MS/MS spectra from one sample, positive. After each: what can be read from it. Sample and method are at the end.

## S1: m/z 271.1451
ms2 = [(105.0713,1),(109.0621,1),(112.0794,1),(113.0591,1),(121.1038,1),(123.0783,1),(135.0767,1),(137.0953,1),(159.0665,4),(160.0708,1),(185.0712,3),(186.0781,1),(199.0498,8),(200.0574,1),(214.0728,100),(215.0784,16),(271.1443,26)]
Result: Neutral formula C16H18N2O2 ([M+H]+); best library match Quinolactacin A, SMILES CCC(C)C1NC(=O)c2c1n(C)c1ccccc1c2=O. Class: Quinolines and derivatives. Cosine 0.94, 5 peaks. Observed at 185 s.
Peaks: 271.1443: C16H19N2O2+ precursor | 214.0728: C12H10N2O2+• | 199.0498: C11H7N2O2+ | 185.0712: C11H9N2O+

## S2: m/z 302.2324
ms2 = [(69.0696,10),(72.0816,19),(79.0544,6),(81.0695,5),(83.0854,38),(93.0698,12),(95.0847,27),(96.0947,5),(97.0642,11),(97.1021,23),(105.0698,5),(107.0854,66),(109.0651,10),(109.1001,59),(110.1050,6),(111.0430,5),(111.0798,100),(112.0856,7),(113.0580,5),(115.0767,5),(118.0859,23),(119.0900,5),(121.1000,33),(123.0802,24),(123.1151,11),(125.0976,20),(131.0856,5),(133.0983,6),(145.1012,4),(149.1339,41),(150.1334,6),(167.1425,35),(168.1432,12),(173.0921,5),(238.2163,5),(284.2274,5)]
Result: Composition C16H32NO4+; not identified further. Confidence 0.94. Observed at 219 s.
Peaks: 238.2163: C15H28NO+ | 167.1425: C11H19O+ | 145.1012: C11H13+ | 131.0856: C10H11+ | 121.1000: C9H13+ | 118.0859: C5H12NO2+ | 111.0798: C7H11O+ | 111.0430: C6H7O2+ | 109.1001: C8H13+ | 109.0651: C7H9O+ | 107.0854: C8H11+ | 105.0698: C8H9+ | 97.0642: C6H9O+ | 95.0847: C7H11+ | 93.0698: C7H9+ | 83.0854: C6H11+ | 81.0695: C6H9+ | 79.0544: C6H7+ | 69.0696: C5H9+

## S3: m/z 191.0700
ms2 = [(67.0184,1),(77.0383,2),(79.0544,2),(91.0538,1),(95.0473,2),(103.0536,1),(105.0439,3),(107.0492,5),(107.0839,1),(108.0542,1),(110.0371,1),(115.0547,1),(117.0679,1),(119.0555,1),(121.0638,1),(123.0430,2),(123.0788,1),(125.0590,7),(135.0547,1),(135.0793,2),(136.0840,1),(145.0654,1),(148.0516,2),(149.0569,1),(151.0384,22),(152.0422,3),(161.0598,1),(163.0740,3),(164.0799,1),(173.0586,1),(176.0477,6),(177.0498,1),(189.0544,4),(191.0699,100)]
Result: Composition C11H11O3+; not identified further. Class: Benzopyrans. Possibly formed in the source. Confidence 1.00. Observed at 193 s.
Peaks: 191.0699: C11H11O3+ precursor | 163.0740: C10H11O2+ | 151.0384: C8H7O3+ | 135.0793: C9H11O+ | 125.0590: C7H9O2+ | 121.0638: C8H9O+ | 107.0492: C7H7O+ | 79.0544: C6H7+ | 77.0383: C6H5+

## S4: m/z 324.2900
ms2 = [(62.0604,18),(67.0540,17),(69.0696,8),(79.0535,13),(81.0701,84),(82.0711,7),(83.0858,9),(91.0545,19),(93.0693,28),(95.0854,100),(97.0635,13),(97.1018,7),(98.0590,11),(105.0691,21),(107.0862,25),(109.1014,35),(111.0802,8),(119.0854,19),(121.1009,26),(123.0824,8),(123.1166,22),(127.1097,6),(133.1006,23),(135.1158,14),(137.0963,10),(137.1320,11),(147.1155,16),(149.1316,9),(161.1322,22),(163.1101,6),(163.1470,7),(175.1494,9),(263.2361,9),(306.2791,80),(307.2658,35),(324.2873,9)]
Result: Composition C20H38NO2+; not identified further. Confidence 1.00. Observed at 327 s.
Peaks: 324.2873: C20H38NO2+ precursor | 306.2791: C20H36NO+ | 263.2361: C18H31O+ | 163.1470: C12H19+ | 161.1322: C12H17+ | 149.1316: C11H17+ | 147.1155: C11H15+ | 137.1320: C10H17+ | 137.0963: C9H13O+ | 135.1158: C10H15+ | 133.1006: C10H13+ | 123.1166: C9H15+ | 121.1009: C9H13+ | 119.0854: C9H11+ | 111.0802: C7H11O+ | 109.1014: C8H13+ | 105.0691: C8H9+ | 98.0590: C5H8NO+ | 97.1018: C7H13+ | 97.0635: C6H9O+ | 95.0854: C7H11+ | 93.0693: C7H9+ | 91.0545: C7H7+ | 83.0858: C6H11+ | 81.0701: C6H9+ | 79.0535: C6H7+ | 69.0696: C5H9+ | 67.0540: C5H7+ | 62.0604: C2H8NO+

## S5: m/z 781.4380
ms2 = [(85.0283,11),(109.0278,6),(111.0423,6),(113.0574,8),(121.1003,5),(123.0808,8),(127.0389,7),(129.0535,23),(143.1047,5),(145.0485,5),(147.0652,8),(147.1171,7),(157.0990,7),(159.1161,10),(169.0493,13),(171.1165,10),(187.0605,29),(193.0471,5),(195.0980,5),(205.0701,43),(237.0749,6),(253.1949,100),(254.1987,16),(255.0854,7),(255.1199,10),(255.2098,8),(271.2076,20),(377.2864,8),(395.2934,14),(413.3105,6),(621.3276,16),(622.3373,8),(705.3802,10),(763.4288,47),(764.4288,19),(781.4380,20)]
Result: Likely formula C41H64O14 ([M+H]+, ion C41H65O14+). Class: Steroids and steroid derivatives. Confidence 0.94. Observed at 247 s.
Peaks: 781.4380: C41H65O14+ precursor | 764.4288: C41H64O13+• | 705.3802: C38H57O12+ | 621.3276: C33H49O11+ | 395.2934: C27H39O2+ | 255.2098: C19H27+ | 255.0854: C12H15O6+ | 253.1949: C19H25+ | 237.0749: C12H13O5+ | 205.0701: C8H13O6+ | 171.1165: C13H15+ | 169.0493: C8H9O4+ | 159.1161: C12H15+ | 147.1171: C11H15+ | 147.0652: C6H11O4+ | 145.0485: C6H9O4+ | 129.0535: C6H9O3+ | 127.0389: C6H7O3+ | 121.1003: C9H13+ | 109.0278: C6H5O2+ | 85.0283: C4H5O2+

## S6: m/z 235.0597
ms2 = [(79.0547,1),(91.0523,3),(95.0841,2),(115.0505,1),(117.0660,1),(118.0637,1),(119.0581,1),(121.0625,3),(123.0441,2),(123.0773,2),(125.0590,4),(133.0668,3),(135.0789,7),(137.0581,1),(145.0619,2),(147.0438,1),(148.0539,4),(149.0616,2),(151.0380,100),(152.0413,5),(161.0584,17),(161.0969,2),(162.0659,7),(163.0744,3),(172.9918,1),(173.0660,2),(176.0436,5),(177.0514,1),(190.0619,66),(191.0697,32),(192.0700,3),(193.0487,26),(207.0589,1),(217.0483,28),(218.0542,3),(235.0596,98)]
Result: Likely formula C12H10O5 ([M+H]+, ion C12H11O5+). Confidence 1.00. Observed at 170 s.
Peaks: 235.0596: C12H11O5+ precursor | 217.0483: C12H9O4+ | 193.0487: C10H9O4+ | 191.0697: C11H11O3+ | 190.0619: C11H10O3+• | 161.0584: C10H9O2+ | 151.0380: C8H7O3+
Candidates for C12H10O5 [M+H]+, with the chance of each: Cc1cc(O)cc2oc(CC(=O)O)cc(=O)c12 (in silico), p=9% | 2-(5-hydroxy-7-methyl-2-oxochromen-4-yl)acetic acid, Cc1cc(O)c2c(CC(=O)O)cc(=O)oc2c1, p=5% | COc1ccc2c(CC(=O)O)cc(=O)oc2c1, p=3% | other, p=83%

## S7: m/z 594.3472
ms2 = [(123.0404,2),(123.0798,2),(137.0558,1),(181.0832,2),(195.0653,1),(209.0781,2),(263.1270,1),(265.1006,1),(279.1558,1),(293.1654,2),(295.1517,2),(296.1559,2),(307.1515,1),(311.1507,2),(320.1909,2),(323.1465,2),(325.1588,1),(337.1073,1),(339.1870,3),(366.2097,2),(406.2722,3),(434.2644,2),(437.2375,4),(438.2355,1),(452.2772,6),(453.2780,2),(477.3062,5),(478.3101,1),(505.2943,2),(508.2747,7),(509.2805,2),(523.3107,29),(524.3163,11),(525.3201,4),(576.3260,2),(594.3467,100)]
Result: Likely formula C27H49N5O8 ([M+Na]+, ion C27H49N5NaO8+). Class: Carboxylic acids and derivatives. This ion alone may not settle the call. Confidence 0.91. Observed at 217 s.
Peaks: 594.3467: C27H49N5NaO8+ precursor | 477.3062: C25H41N4O5+ | 438.2355: C25H32N3O4+ | 181.0832: C8H14NaO3+

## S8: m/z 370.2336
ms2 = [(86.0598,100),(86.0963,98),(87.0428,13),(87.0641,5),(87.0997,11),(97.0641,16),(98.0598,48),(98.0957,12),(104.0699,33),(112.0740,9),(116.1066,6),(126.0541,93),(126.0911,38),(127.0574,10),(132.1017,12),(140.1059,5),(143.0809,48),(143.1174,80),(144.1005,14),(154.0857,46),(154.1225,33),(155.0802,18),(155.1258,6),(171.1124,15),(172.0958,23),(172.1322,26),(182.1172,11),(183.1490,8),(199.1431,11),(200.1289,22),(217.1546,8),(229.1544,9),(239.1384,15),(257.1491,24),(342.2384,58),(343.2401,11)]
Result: Likely formula C18H31N3O5 ([M+H]+, ion C18H32N3O5+). Confidence 0.99. Observed at 215 s.
Peaks: 342.2384: C17H32N3O4+ | 257.1491: C12H21N2O4+ | 239.1384: C12H19N2O3+ | 229.1544: C11H21N2O3+ | 217.1546: C10H21N2O3+ | 199.1431: C10H19N2O2+ | 183.1490: C10H19N2O+ | 182.1172: C10H16NO2+ | 172.1322: C9H18NO2+ | 172.0958: C8H14NO3+ | 171.1124: C8H15N2O2+ | 155.0802: C7H11N2O2+ | 154.1225: C9H16NO+ | 154.0857: C8H12NO2+ | 144.1005: C7H14NO2+ | 143.1174: C7H15N2O+ | 143.0809: C6H11N2O2+ | 140.1059: C8H14NO+ | 132.1017: C6H14NO2+ | 126.0911: C7H12NO+ | 126.0541: C6H8NO2+ | 116.1066: C6H14NO+ | 104.0699: C4H10NO2+ | 98.0957: C6H12N+ | 98.0598: C5H8NO+ | 97.0641: C6H9O+ | 86.0963: C5H12N+ | 86.0598: C4H8NO+

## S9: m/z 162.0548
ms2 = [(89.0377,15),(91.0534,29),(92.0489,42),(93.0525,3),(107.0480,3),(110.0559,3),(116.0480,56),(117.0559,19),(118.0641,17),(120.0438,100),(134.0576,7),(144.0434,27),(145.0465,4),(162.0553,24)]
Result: Composition C9H8NO2+; not identified further. Confidence 1.00. Observed at 173 s.
Peaks: 162.0553: C9H8NO2+ precursor | 144.0434: C9H6NO+ | 120.0438: C7H6NO+ | 118.0641: C8H8N+ | 92.0489: C6H6N+ | 91.0534: C7H7+ | 89.0377: C7H5+
Candidates, with the chance of each: Cc1nc2ccccc2c(=O)o1 as [M+H]+, p=8% | N-Acetylanthranilic acid, CC(=O)Nc1ccccc1C(=O)O as [M+H-H2O]+, p=6% | other, p=86%

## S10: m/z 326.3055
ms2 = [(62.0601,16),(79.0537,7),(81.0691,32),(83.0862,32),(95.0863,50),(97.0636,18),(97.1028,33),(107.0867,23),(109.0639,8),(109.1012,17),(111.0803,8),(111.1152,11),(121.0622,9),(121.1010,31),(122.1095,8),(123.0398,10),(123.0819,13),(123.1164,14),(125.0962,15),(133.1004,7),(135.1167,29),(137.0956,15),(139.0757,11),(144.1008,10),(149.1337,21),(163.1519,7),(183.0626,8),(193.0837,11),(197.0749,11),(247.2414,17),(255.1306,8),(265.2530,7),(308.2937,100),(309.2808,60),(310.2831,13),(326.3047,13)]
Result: Composition C20H40NO2+; not identified further. Confidence 1.00. Observed at 346 s.
Peaks: 326.3047: C20H40NO2+ precursor | 308.2937: C20H38NO+ | 247.2414: C18H31+ | 144.1008: C7H14NO2+ | 139.0757: C8H11O2+ | 137.0956: C9H13O+ | 135.1167: C10H15+ | 133.1004: C10H13+ | 125.0962: C8H13O+ | 123.1164: C9H15+ | 121.1010: C9H13+ | 111.0803: C7H11O+ | 109.1012: C8H13+ | 109.0639: C7H9O+ | 97.0636: C6H9O+ | 83.0862: C6H11+ | 81.0691: C6H9+ | 79.0537: C6H7+ | 62.0601: C2H8NO+

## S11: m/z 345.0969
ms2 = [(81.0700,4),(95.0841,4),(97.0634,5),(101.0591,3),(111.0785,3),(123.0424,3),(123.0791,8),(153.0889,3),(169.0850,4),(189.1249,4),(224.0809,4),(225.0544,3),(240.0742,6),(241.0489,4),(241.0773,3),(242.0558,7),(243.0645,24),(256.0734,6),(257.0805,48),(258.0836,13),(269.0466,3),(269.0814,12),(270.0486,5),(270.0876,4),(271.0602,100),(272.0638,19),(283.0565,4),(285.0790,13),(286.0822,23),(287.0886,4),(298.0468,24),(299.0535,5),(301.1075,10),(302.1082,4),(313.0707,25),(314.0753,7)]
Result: Formula C18H16O7, ion [M+H]+. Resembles Trypacidin (COC(=O)C1=CC(=O)C=C(OC)C12Oc1cc(C)cc(OC)c1C2=O) but not peak for peak; possibly an isomer. Belongs to Benzofurans. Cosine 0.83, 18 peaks. Observed at 241 s.
Peaks: 313.0707: C17H13O6+ | 301.1075: C17H17O5+ | 298.0468: C16H10O6+• | 286.0822: C16H14O5+• | 271.0602: C15H11O5+ | 257.0805: C15H13O4+ | 243.0645: C14H11O4+ | 241.0489: C14H9O4+

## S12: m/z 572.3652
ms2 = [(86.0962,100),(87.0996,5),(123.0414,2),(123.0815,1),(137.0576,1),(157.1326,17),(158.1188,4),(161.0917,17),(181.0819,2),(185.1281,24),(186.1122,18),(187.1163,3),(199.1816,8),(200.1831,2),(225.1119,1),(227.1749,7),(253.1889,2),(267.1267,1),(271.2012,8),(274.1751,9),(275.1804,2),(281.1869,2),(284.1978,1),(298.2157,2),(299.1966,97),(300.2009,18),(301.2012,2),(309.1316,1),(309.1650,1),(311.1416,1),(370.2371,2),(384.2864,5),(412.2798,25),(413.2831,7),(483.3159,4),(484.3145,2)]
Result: Likely formula C27H49N5O8 ([M+H]+, ion C27H50N5O8+). Class: Carboxylic acids and derivatives. Confidence 0.94. Observed at 217 s.
Peaks: 483.3159: C24H43N4O6+ | 412.2798: C21H38N3O5+ | 299.1966: C15H27N2O4+ | 274.1751: C12H24N3O4+ | 271.2012: C14H27N2O3+ | 227.1749: C12H23N2O2+ | 186.1122: C9H16NO3+ | 185.1281: C9H17N2O2+ | 161.0917: C6H13N2O3+ | 157.1326: C8H17N2O+ | 86.0962: C5H12N+

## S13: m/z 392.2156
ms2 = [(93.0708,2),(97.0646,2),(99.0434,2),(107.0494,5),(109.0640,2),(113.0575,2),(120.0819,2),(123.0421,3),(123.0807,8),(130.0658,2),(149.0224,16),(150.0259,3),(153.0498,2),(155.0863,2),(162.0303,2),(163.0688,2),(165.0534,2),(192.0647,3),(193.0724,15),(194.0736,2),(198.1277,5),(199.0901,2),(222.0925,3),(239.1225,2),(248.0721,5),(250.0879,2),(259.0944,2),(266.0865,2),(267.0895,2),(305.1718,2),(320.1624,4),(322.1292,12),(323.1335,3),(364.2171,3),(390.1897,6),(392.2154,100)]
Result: Likely formula C18H31N3O5 ([M+Na]+, ion C18H31N3NaO5+). This ion alone may not settle the call. Confidence 0.90. Observed at 212 s.
Peaks: 392.2154: C18H31N3NaO5+ precursor | 305.1718: C16H26NaO4+ | 266.0865: C10H15N2NaO5+• | 259.0944: C13H16NaO4+ | 198.1277: C14H16N+ | 192.0647: C10H10NO3+ | 165.0534: C9H9O3+ | 153.0498: C3H9N2O5+ | 149.0224: C8H5O3+ | 113.0575: C4H10NaO2+ | 109.0640: C7H9O+ | 107.0494: C7H7O+ | 99.0434: C5H7O2+ | 97.0646: C6H9O+

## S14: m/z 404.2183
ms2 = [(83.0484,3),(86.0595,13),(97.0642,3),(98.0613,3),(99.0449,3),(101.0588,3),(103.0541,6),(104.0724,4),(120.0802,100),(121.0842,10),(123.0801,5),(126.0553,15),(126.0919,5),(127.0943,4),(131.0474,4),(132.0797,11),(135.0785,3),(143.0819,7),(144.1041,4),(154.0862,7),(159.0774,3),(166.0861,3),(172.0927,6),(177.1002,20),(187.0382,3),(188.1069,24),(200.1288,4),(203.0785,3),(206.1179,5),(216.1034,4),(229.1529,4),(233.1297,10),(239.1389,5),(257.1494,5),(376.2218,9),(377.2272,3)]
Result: Level 4: C19H26N2O5 | [M+CH3CN+H]+. Observed at 223 s.
Peaks: 376.2218: C20H30N3O4+ | 257.1494: C12H21N2O4+ | 239.1389: C12H19N2O3+ | 229.1529: C11H21N2O3+ | 188.1069: C12H14NO+ | 154.0862: C8H12NO2+ | 143.0819: C6H11N2O2+ | 132.0797: C9H10N+ | 126.0919: C7H12NO+ | 126.0553: C6H8NO2+ | 120.0802: C8H10N+ | 103.0541: C8H7+ | 86.0595: C4H8NO+

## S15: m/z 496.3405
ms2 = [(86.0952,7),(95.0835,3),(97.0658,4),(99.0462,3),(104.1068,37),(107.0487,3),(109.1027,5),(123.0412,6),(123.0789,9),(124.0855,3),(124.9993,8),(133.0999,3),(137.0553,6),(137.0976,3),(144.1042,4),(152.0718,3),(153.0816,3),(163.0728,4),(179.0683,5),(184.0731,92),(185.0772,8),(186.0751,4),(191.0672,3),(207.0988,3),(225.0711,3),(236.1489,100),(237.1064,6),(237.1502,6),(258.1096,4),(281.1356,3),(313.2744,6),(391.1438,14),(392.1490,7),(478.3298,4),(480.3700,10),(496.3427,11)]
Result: Level 3: LPC 16:0 | C24H50NO7P | [M+H]+. Observed at 299 s.
Peaks: 496.3427: C24H51NO7P+ precursor | 478.3298: C24H49NO6P+ | 258.1096: C8H21NO6P+ | 184.0731: C5H15NO4P+ | 124.9993: C2H6O4P+ | 104.1068: C5H14NO+ | 86.0952: C5H12N+

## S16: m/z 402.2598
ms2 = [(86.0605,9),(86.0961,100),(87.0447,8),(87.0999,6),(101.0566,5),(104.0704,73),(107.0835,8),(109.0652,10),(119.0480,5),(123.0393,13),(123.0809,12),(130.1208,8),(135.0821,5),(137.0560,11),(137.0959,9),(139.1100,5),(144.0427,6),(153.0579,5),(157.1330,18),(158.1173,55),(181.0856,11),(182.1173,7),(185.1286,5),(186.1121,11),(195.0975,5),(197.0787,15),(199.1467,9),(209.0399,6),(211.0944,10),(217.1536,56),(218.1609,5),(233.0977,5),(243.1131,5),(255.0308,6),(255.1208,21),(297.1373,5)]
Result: Likely formula C19H35N3O6 ([M+H]+, ion C19H36N3O6+). Confidence 0.99. Observed at 196 s.
Peaks: 217.1536: C10H21N2O3+ | 199.1467: C15H19+ | 197.0787: C8H11N3O3+• | 195.0975: C6H15N2O5+ | 186.1121: C9H16NO3+ | 185.1286: C9H17N2O2+ | 182.1173: C10H16NO2+ | 181.0856: C10H13O3+ | 158.1173: C8H16NO2+ | 157.1330: C8H17N2O+ | 137.0959: C9H13O+ | 119.0480: C8H7O+ | 109.0652: C7H9O+ | 104.0704: C4H10NO2+ | 87.0447: C4H7O2+ | 86.0961: C5H12N+ | 86.0605: C4H8NO+

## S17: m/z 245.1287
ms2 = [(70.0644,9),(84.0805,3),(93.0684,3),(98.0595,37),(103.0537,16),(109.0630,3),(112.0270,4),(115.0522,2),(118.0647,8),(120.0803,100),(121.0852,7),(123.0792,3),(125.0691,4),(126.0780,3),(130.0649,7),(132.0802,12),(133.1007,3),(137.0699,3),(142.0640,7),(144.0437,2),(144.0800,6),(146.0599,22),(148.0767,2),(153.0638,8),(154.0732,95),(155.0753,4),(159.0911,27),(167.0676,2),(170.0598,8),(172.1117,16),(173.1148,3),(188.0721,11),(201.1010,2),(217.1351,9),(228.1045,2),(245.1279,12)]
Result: Composition C14H17N2O2+; not identified further. Class: Carboxylic acids and derivatives. Confidence 1.00. Observed at 172 s.
Peaks: 245.1279: C14H17N2O2+ precursor | 172.1117: C12H14N+ | 170.0598: C11H8NO+ | 159.0911: C10H11N2+ | 154.0732: C7H10N2O2+• | 146.0599: C9H8NO+ | 144.0800: C10H10N+ | 142.0640: C10H8N+ | 132.0802: C9H10N+ | 130.0649: C9H8N+ | 120.0803: C8H10N+ | 118.0647: C8H8N+ | 103.0537: C8H7+ | 98.0595: C5H8NO+ | 70.0644: C4H8N+

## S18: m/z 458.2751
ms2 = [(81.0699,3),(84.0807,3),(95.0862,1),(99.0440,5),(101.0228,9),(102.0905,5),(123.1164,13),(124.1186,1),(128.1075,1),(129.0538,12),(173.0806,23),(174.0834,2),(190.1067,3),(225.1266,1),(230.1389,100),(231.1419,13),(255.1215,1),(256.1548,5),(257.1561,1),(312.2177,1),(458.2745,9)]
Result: Likely formula C23H39NO8 ([M+H]+, ion C23H40NO8+). Class: Carboxylic acids and derivatives. Confidence 0.93. Observed at 202 s.
Peaks: 458.2745: C23H40NO8+ precursor | 230.1389: C11H20NO4+ | 173.0806: C8H13O4+ | 129.0538: C6H9O3+ | 123.1164: C9H15+ | 102.0905: C5H12NO+ | 101.0228: C4H5O3+ | 99.0440: C5H7O2+
Candidates for C23H39NO8 [M+H]+, with the chance of each: CCOC(=O)CCC(=O)OCCN1C(C)(C)CC(OC(=O)CCC(=O)OCC)CC1(C)C (in silico), p=22% | other, p=78%

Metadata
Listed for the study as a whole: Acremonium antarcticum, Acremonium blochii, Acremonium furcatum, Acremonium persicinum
Mass spectrometer: impact HD
Preparation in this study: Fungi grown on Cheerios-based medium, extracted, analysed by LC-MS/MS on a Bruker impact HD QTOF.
Medium: Cheerios-based medium
Method: LC-MS/MS, Bruker impact HD
Dataset: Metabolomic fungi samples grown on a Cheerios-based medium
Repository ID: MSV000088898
